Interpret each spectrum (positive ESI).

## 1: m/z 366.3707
abundant: m/z 366.372 [precursor]
less abundant: m/z 349.345 [C24H45O+ (NH3 lost)]; 331.334 [C24H43+ (H2O + NH3 lost)]; 135.116 [C10H15+]; 114.091 [C6H12NO+]; 111.116 [C8H15+]; 97.101 [C7H13+]
low abundance: m/z 149.132 [C11H17+]; 128.106 [C7H14NO+]; 109.101 [C8H13+]
Interpretation: Ion C24H48NO+, likely [M+H]+ of C24H47NO; structure open. tR 2740 s.

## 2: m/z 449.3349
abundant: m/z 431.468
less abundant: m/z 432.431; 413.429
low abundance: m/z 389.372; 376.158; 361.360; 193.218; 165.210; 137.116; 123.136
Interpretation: No confident match or formula. tR 2018 s.

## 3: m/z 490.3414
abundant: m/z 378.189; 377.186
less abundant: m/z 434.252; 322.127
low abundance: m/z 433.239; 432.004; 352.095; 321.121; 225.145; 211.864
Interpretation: Not annotated. tR 2287 s.

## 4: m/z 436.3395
abundant: m/z 418.379; 308.329 [C21H42N+ (C5H4O4 lost)]; 149.023 [C8H5O3+]; 123.116 [C9H15+]
less abundant: m/z 343.001; 154.122 [C9H16NO+]; 151.146; 140.105; 97.101 [C7H13+]; 95.084
Interpretation: Composition C26H46NO4+; not identified further. tR 2048 s.

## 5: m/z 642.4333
abundant: m/z 91.054 [C7H7+]
less abundant: m/z 413.327; 340.319 [C21H42NO2+]; 329.359; 328.356 [C21H46NO+]; 129.054 [C6H9O3+]; 111.044 [C6H7O2+]; 105.033 [C7H5O+]
low abundance: m/z 267.266 [C18H35O+]; 109.100 [C8H13+]
Interpretation: Ion C38H60NO7+, likely [M+NH4]+ of C38H56O7; structure open. tR 2538 s.
Ranked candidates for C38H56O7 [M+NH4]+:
0.12 CCCCCCCCCCCCCCCCCC(=O)OCC(O)C1OC(c2ccccc2)OC2COC(c3ccccc3)OC21
0.04 CC(C)CCCCCCCCCCCCCCC(=O)OCC(O)C1OC(c2ccccc2)OC2COC(c3ccccc3)OC21
0.84 none of these

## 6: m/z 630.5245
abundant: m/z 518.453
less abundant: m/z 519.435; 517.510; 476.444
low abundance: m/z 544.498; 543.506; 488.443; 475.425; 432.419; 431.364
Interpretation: Not annotated. tR 2033 s.

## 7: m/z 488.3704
abundant: m/z 251.163 [C15H23O3+]; 233.152 [C15H21O2+]; 205.158 [C14H21O+]
less abundant: m/z 345.204 [C21H29O4+ (C9H21N lost)]; 215.142 [C15H19O+]; 209.153 [C13H21O2+]; 191.142 [C13H19O+]; 163.147 [C12H19+]; 149.095 [C10H13O+]; 135.080 [C9H11O+]
Interpretation: Composition C30H50NO4+; not identified further. tR 1745 s.

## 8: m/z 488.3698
abundant: m/z 251.163 [C15H23O3+]; 233.152 [C15H21O2+]; 205.158 [C14H21O+]
less abundant: m/z 215.142 [C15H19O+]; 191.142 [C13H19O+]; 187.147 [C14H19+]; 177.090 [C11H13O2+]; 163.075 [C10H11O2+]; 149.095 [C10H13O+]; 135.080 [C9H11O+]
Interpretation: Composition C30H50NO4+; not identified further. tR 1684 s.

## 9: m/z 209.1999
abundant: m/z 209.200 [precursor]
less abundant: m/z 100.111 [C6H14N+ (C7H11N lost)]
low abundance: m/z 182.190 [C12H24N+ (HCN lost)]; 166.158 [C11H20N+ (C2H5N lost)]; 153.138 [C9H17N2+ (C4H8 lost)]; 149.023; 139.122 [C8H15N2+ (C5H10 lost)]
Interpretation: Ion C13H25N2+, likely [M+H]+ of C13H24N2; structure open. tR 1997 s.

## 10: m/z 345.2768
abundant: m/z 345.277 [precursor]; 201.127 [C14H17O+ (C9H20O lost)]
low abundance: m/z 289.098; 243.174 [C17H23O+ (C6H14O lost)]; 219.137 [C14H19O2+ (C9H18 lost)]; 187.111; 177.090; 173.095 [C12H13O+ (C11H24O lost)]; 149.059; 121.028
Interpretation: Composition C23H37O2+; not identified further. tR 1765 s.

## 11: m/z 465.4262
abundant: m/z 447.418 [C30H55O2+ (H2O lost)]; 151.147 [C11H19+]; 123.116 [C9H15+]; 109.101 [C8H13+]
less abundant: m/z 191.178 [C14H23+]; 139.111 [C9H15O+]; 137.132 [C10H17+]; 111.116 [C8H15+]; 97.101 [C7H13+]; 95.085 [C7H11+]
Interpretation: Composition C30H57O3+; not identified further. tR 1937 s.

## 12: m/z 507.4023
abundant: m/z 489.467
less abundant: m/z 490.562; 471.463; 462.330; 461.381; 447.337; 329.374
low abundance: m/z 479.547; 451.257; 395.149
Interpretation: Unknown. tR 2791 s.

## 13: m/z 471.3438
abundant: m/z 251.163 [C15H23O3+]; 233.153 [C15H21O2+]; 209.153 [C13H21O2+]; 205.158 [C14H21O+]; 191.142 [C13H19O+]; 165.163 [C12H21+]; 163.147 [C12H19+]; 123.116 [C9H15+]; 109.101 [C8H13+]
less abundant: m/z 151.147 [C11H19+]
Interpretation: Composition C30H47O4+; not identified further. tR 1850 s.

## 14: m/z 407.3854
abundant: m/z 151.147 [C11H19+]; 137.132 [C10H17+]; 137.095 [C9H13O+]; 123.116 [C9H15+]; 113.059 [C6H9O2+]; 109.101 [C8H13+]; 95.085 [C7H11+]
less abundant: m/z 407.391; 155.106 [C9H15O2+]; 123.080 [C8H11O+]
Interpretation: Composition C27H51O2+; not identified further. tR 2806 s.

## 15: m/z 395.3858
abundant: m/z 151.148 [C11H19+]; 137.132 [C10H17+]; 123.116 [C9H15+]; 111.116 [C8H15+]; 109.101 [C8H13+]; 97.101 [C7H13+]; 95.085 [C7H11+]
less abundant: m/z 191.179 [C14H23+]; 165.163 [C12H21+]; 149.132 [C11H17+]
Interpretation: Ion C26H51O2+, likely [M+H]+ of C26H50O2; structure open. tR 1669 s.

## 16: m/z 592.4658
abundant: m/z 592.467 [precursor]; 104.106 [C5H14NO+]
less abundant: m/z 184.072 [C5H15NO4P+]
low abundance: m/z 124.999
Interpretation: [M+H]+ of LPC O-24:1, C32H66NO6P. tR 2435 s.

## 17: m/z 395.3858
abundant: m/z 151.147 [C11H19+]; 137.132 [C10H17+]; 123.116 [C9H15+]; 111.116 [C8H15+]; 109.101 [C8H13+]; 97.100 [C7H13+]; 95.085 [C7H11+]
less abundant: m/z 191.178 [C14H23+]; 165.163 [C12H21+]; 125.132 [C9H17+]
Interpretation: Ion C26H51O2+, likely [M+H]+ of C26H50O2; structure open. tR 1795 s.

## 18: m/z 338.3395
abundant: m/z 338.340 [precursor]; 321.314 [C22H41O+ (NH3 lost)]
less abundant: m/z 303.303 [C22H39+ (H2O + NH3 lost)]; 149.132 [C11H17+ (C11H27NO lost)]; 135.116 [C10H15+]; 128.106 [C7H14NO+]; 114.091 [C6H12NO+]; 111.116 [C8H15+]; 97.100 [C7H13+]; 95.085
Interpretation: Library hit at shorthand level: FA 22:1 amide | C22H43NO | [M+H]+. Double-bond position and branching are not determined. tR 2171 s.

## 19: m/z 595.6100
abundant: m/z 298.309 [C19H40NO+]; 255.231 [C16H31O2+]; 227.200 [C14H27O2+]
low abundance: m/z 283.262; 256.234; 228.203; 199.169; 133.085
Interpretation: Composition C38H79N2O2+; not identified further. tR 2164 s.

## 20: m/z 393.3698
abundant: m/z 393.372 [precursor]; 375.360 [C26H47O+ (H2O lost)]; 183.137 [C11H19O2+]; 151.147 [C11H19+]; 137.132 [C10H17+]; 123.116 [C9H15+]; 109.100 [C8H13+]
less abundant: m/z 111.116 [C8H15+]; 97.100 [C7H13+]; 95.085 [C7H11+]
Interpretation: Best ion formula, uncertain: C26H49O2+. tR 2754 s.

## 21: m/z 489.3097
abundant: m/z 377.186 [C21H30O4P+ (C8H16 lost)]
less abundant: m/z 433.246; 321.123 [C17H22O4P+ (C12H24 lost)]
low abundance: m/z 376.211
Interpretation: Ion C29H46O4P+, likely [M+H]+ of C29H45O4P; structure open. tR 2340 s.
Ranked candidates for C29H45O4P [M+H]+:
0.37 bis(2,4-ditert-butylphenyl) methyl phosphate, COP(=O)(Oc1ccc(C(C)(C)C)cc1C(C)(C)C)Oc1ccc(C(C)(C)C)cc1C(C)(C)C
0.63 none of these

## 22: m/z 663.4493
abundant: m/z 551.326 [C34H48O4P+ (C8H16 lost)]; 495.263 [C30H40O4P+ (C12H24 lost)]; 439.201 [C26H32O4P+]
less abundant: m/z 607.389 [C38H56O4P+ (C4H8 lost)]
low abundance: m/z 383.139 [C22H24O4P+]
Interpretation: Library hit: Tris(2,4-di-tert-butylphenyl)phosphate; C42H63O4P; [M+H]+; CC(C)(C)c1ccc(OP(=O)(Oc2ccc(C(C)(C)C)cc2C(C)(C)C)Oc2ccc(C(C)(C)C)cc2C(C)(C)C)c(C(C)(C)C)c1. tR 2181 s.

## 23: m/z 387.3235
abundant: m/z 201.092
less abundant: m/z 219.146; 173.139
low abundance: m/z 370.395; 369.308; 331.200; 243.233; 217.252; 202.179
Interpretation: Unassigned. tR 2429 s.

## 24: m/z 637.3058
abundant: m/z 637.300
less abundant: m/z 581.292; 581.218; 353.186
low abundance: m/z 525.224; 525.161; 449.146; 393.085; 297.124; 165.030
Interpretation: Not annotated. tR 1677 s.

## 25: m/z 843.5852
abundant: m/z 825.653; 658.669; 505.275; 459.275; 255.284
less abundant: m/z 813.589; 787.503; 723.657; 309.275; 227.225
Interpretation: No confident match or formula. tR 2714 s.

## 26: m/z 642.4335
abundant: m/z 91.054 [C7H7+]
less abundant: m/z 413.329; 340.319 [C21H42NO2+]; 329.359; 328.355 [C21H46NO+]; 255.231 [C16H31O2+]; 129.054 [C6H9O3+]; 111.043 [C6H7O2+]; 105.069 [C8H9+]; 105.033 [C7H5O+]
Interpretation: Composition C38H60NO7+; not identified further. tR 2478 s.

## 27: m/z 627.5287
abundant: m/z 627.530 [precursor]; 341.303 [C21H41O3+]; 227.199 [C14H27O2+]; 95.085 [C7H11+]
less abundant: m/z 228.203; 133.101 [C10H13+]; 123.116 [C9H15+]; 119.085 [C9H11+]; 109.100 [C8H13+]; 93.069 [C7H9+]
Interpretation: Ion C41H71O4+, likely [M+H-H2O]+ of C41H72O5; structure open. tR 1775 s.

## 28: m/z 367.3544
abundant: m/z 322.309; 151.148 [C11H19+]; 137.132 [C10H17+]; 123.116 [C9H15+]; 111.116 [C8H15+]; 109.101 [C8H13+]; 97.101 [C7H13+]; 95.085 [C7H11+]
less abundant: m/z 165.163 [C12H21+]; 149.132 [C11H17+]
Interpretation: Ion C24H47O2+, likely [M+H]+ of C24H46O2; structure open. tR 1715 s.

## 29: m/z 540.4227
abundant: m/z 340.319 [C21H42NO2+]
less abundant: m/z 540.423 [precursor]; 283.262 [C18H35O2+]; 123.116 [C9H15+]
low abundance: m/z 366.335 [C23H44NO2+ (C8H14O4 lost)]; 300.288; 185.153
Interpretation: Composition C31H58NO6+; not identified further. tR 1911 s.

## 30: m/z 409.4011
abundant: m/z 151.147 [C11H19+]; 137.132 [C10H17+]; 123.116 [C9H15+]; 111.116 [C8H15+]; 109.100 [C8H13+]; 97.100 [C7H13+]; 95.085 [C7H11+]
less abundant: m/z 165.163 [C12H21+]; 125.132 [C9H17+]; 121.101 [C9H13+]
Interpretation: Ion C27H53O2+, likely [M+H]+ of C27H52O2; structure open. tR 2265 s.

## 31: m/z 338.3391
abundant: m/z 338.340 [precursor]
less abundant: m/z 321.314 [C22H41O+ (NH3 lost)]; 303.303 [C22H39+ (H2O + NH3 lost)]; 149.132 [C11H17+ (C11H27NO lost)]; 135.116 [C10H15+]; 114.091 [C6H12NO+]; 111.116 [C8H15+]; 109.101 [C8H13+]; 97.101 [C7H13+]
low abundance: m/z 128.106 [C7H14NO+]
Interpretation: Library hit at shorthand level: FA 22:1 amide | C22H43NO | [M+H]+. tR 2115 s.

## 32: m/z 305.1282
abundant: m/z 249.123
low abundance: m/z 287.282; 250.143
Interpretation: No annotation. tR 2233 s.

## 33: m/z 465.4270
abundant: m/z 447.418 [C30H55O2+ (H2O lost)]; 109.100 [C8H13+]
less abundant: m/z 429.406 [C30H53O+ (2 H2O lost)]; 163.147 [C12H19+]; 151.147 [C11H19+]; 137.132 [C10H17+]; 123.116 [C9H15+]; 111.116 [C8H15+]; 97.100 [C7H13+]; 95.085 [C7H11+]
Interpretation: Composition C30H57O3+; not identified further. tR 1867 s.

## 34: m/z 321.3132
abundant: m/z 321.314 [precursor]
less abundant: m/z 303.303 [C22H39+ (H2O lost)]; 149.132 [C11H17+ (C11H24O lost)]; 135.116 [C10H15+ (C12H26O lost)]; 123.116 [C9H15+ (C13H26O lost)]; 121.101 [C9H13+]; 111.116 [C8H15+]; 109.101 [C8H13+]; 97.101 [C7H13+]; 95.085 [C7H11+]
Interpretation: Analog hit: Lactobacillic acid | CCCCCCC1CC1CCCCCCCCCC(=O)O | [M+H-H2O]+ | delta +42.0470 | +C3H6. That gives C22H41O+. tR 2322 s.

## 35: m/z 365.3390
abundant: m/z 365.338 [precursor]; 155.106 [C9H15O2+]; 151.147 [C11H19+]; 137.132 [C10H17+]; 137.095 [C9H13O+]; 123.116 [C9H15+]; 113.059 [C6H9O2+]; 109.100 [C8H13+]; 97.100 [C7H13+]; 95.085 [C7H11+]
Interpretation: Composition C24H45O2+; not identified further. tR 2223 s.

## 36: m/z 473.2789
abundant: m/z 417.217 [C24H34O4P+ (C4H8 lost)]; 361.155 [C20H26O4P+ (C8H16 lost)]
less abundant: m/z 473.279 [precursor]; 305.093 [C16H18O4P+ (C12H24 lost)]
low abundance: m/z 375.171; 363.170; 319.108
Interpretation: Ion C28H42O4P+, likely [M+H]+ of C28H41O4P; structure open. Class: Organic phosphoric acids and derivatives. tR 1644 s.
Ranked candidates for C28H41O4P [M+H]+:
0.49 CC(C)(C)c1cc2c(c(C(C)(C)C)c1)OP(=O)(O)Oc1c-2cc(C(C)(C)C)cc1C(C)(C)C
0.03 CCCc1cc2c(c(C(C)(C)C)c1)OP(=O)(O)Oc1c(cc(CCC)cc1C(C)(C)C)CC2
0.48 none of these

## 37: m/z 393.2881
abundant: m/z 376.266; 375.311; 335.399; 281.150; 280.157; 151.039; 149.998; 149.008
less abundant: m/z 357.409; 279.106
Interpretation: Not annotated. tR 2023 s.

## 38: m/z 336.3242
abundant: m/z 336.324 [precursor]
less abundant: m/z 192.174 [C13H22N+ (C9H20O lost)]; 180.174 [C12H22N+ (C10H20O lost)]; 166.158 [C11H20N+ (C11H22O lost)]; 164.143 [C11H18N+ (C11H24O lost)]; 152.143 [C10H18N+ (C12H24O lost)]; 138.127 [C9H16N+ (C13H26O lost)]; 111.116 [C8H15+]; 97.100 [C7H13+]
low abundance: m/z 178.158 [C12H20N+ (C10H22O lost)]
Interpretation: Ion C22H42NO+, likely [M+H]+ of C22H41NO; structure open. tR 1649 s.

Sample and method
Organism: Homo sapiens
Instrument: LTQ Orbitrap Velos
Preparation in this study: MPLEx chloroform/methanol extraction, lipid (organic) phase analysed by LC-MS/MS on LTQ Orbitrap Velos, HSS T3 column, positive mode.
Sample metadata: material: primary human microvascular endothelial cells; time: 12 h; treatment: icMERS-CoV infection; extract: MPLEx chloroform phase (lipids); method: lipidomics, positive mode, HSS T3 column, LTQ Orbitrap Velos
Dataset: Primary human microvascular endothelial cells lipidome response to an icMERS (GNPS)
